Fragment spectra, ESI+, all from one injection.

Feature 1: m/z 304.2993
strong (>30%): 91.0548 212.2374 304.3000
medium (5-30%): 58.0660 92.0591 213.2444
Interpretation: [M]+ of C21H38N: Benzododecinium, CCCCCCCCCCCC[N+](C)(C)Cc1ccccc1, or an isomer much like it. Class: Benzene and substituted derivatives. (p = 0.96). It comes off at 11.6 min.
Candidates for C21H38N [M]+, with the chance of each: Benzododecinium, CCCCCCCCCCCC[N+](C)(C)Cc1ccccc1 96%; other 4%
Fragment ions: m/z 304.3000 C21H38N+ (precursor); m/z 212.2374 C14H30N+ (C7H8 lost); m/z 91.0548 C7H7+; m/z 58.0660 C3H8N+

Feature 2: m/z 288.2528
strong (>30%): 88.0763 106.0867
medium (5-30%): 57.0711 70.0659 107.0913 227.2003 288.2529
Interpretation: Lauryl diethanolamide, C16H33NO3, [M+H]+, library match (level 2). SMILES C(CCCCCCC)CCCC(=O)N(CCO)CCO Branching and double-bond position are not determined by this spectrum. It comes off at 11.6 min.
Fragment ions: m/z 288.2529 C16H34NO3+ (precursor); m/z 227.2003 C14H27O2+ (C2H7NO lost); m/z 106.0867 C4H12NO2+; m/z 88.0763 C4H10NO+; m/z 70.0659 C4H8N+; m/z 57.0711 C4H9+

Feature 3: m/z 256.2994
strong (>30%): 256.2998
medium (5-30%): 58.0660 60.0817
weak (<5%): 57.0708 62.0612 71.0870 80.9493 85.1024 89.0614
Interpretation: [M]+ of C17H38N: Trimethyltetradecylammonium, CCCCCCCCCCCCCC[N+](C)(C)C, or an isomer much like it. (p = 0.93). It comes off at 11.6 min.
Candidates for C17H38N [M]+, with the chance of each: Trimethyltetradecylammonium, CCCCCCCCCCCCCC[N+](C)(C)C 93%; other 7%
Fragment ions: m/z 256.2998 C17H38N+ (precursor); m/z 85.1024 C6H13+; m/z 71.0870 C5H11+; m/z 60.0817 C3H10N+; m/z 58.0660 C3H8N+; m/z 57.0708 C4H9+

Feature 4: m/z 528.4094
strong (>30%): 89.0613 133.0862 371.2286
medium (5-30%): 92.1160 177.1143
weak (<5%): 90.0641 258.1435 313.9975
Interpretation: C26H58NO9+; most likely C26H54O9 as [M+NH4]+. No structure assigned. (p = 0.99). It comes off at 12.0 min.
Candidates for C26H54O9 [M+NH4]+, with the chance of each: CCCCCCCCCCOCCOCCOCCOCCOCCOCCOCCOCCO 12%; CCCCCCC(CCC)OCCOCCOCCOCCOCCOCCOCCOCCO 7%; CCCCCCCCC(C)OCCOCCOCCOCCOCCOCCOCCOCCO (in silico) 4%; other 77%
Fragment ions: m/z 371.2286 C16H35O9+; m/z 177.1143 C8H17O4+; m/z 133.0862 C6H13O3+; m/z 89.0613 C4H9O2+

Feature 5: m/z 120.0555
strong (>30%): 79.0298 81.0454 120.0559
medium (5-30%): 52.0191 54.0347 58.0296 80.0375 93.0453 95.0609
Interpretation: Ion formula C6H6N3+; adduct and structure open. (p = 1.00). It comes off at 12.0 min.
Fragment ions: m/z 120.0559 C6H6N3+ (precursor); m/z 93.0453 C5H5N2+ (HCN lost); m/z 81.0454 C4H5N2+ (C2HN lost); m/z 79.0298 C4H3N2+ (C2H3N lost); m/z 54.0347 C3H4N+ (C3H2N2 lost); m/z 52.0191 C3H2N+ (C3H4N2 lost)

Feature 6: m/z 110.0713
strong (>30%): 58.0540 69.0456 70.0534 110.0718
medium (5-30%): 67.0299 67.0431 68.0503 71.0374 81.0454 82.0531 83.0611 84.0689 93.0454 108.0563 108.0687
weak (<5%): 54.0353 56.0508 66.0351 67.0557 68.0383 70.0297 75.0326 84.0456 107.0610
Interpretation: Ion formula C5H8N3+; adduct and structure open. (p = 1.00). It comes off at 12.1 min.
Fragment ions: m/z 110.0718 C5H8N3+ (precursor); m/z 93.0454 C5H5N2+ (NH3 lost); m/z 83.0611 C4H7N2+ (HCN lost); m/z 81.0454 C4H5N2+ (CH3N lost); m/z 69.0456 C3H5N2+ (C2H3N lost); m/z 68.0503 C4H6N+ (CH2N2 lost); m/z 67.0299 C3H3N2+ (C2H5N lost); m/z 66.0351 C4H4N+ (CH4N2 lost); m/z 56.0508 C3H6N+ (C2H2N2 lost); m/z 54.0353 C3H4N+ (C2H4N2 lost)

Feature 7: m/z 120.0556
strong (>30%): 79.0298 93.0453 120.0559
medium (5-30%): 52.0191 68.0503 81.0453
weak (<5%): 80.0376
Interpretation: Ion formula C6H6N3+; adduct and structure open. (p = 1.00). It comes off at 12.4 min.
Fragment ions: m/z 120.0559 C6H6N3+ (precursor); m/z 93.0453 C5H5N2+ (HCN lost); m/z 81.0453 C4H5N2+ (C2HN lost); m/z 79.0298 C4H3N2+ (C2H3N lost); m/z 52.0191 C3H2N+ (C3H4N2 lost)

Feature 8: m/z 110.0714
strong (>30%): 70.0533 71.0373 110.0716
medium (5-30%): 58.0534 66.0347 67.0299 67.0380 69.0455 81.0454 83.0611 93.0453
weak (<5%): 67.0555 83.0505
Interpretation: C5H8N3+; most likely C5H7N3 as [M+H]+. No structure assigned. (p = 0.93). It comes off at 12.4 min.
Fragment ions: m/z 110.0716 C5H8N3+ (precursor); m/z 93.0453 C5H5N2+ (NH3 lost); m/z 83.0611 C4H7N2+ (HCN lost); m/z 81.0454 C4H5N2+ (CH3N lost); m/z 69.0455 C3H5N2+ (C2H3N lost); m/z 67.0299 C3H3N2+ (C2H5N lost); m/z 66.0347 C4H4N+ (CH4N2 lost)

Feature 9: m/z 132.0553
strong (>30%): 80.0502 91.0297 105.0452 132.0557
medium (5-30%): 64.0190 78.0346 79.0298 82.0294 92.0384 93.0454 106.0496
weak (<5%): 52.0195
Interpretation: Ion formula C7H6N3+; adduct and structure open. (p = 1.00). It comes off at 12.5 min.
Fragment ions: m/z 132.0557 C7H6N3+ (precursor); m/z 105.0452 C6H5N2+ (HCN lost); m/z 93.0454 C5H5N2+ (C2HN lost); m/z 91.0297 C5H3N2+ (C2H3N lost); m/z 79.0298 C4H3N2+ (C3H3N lost); m/z 78.0346 C5H4N+ (C2H2N2 lost); m/z 64.0190 C4H2N+ (C3H4N2 lost); m/z 52.0195 C3H2N+ (C4H4N2 lost)

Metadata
Species named by the depositors: Law enforcement seizures, Powder
Sample metadata: extract: methanol; material: seized new psychoactive substance powder dissolved in methanol
Title: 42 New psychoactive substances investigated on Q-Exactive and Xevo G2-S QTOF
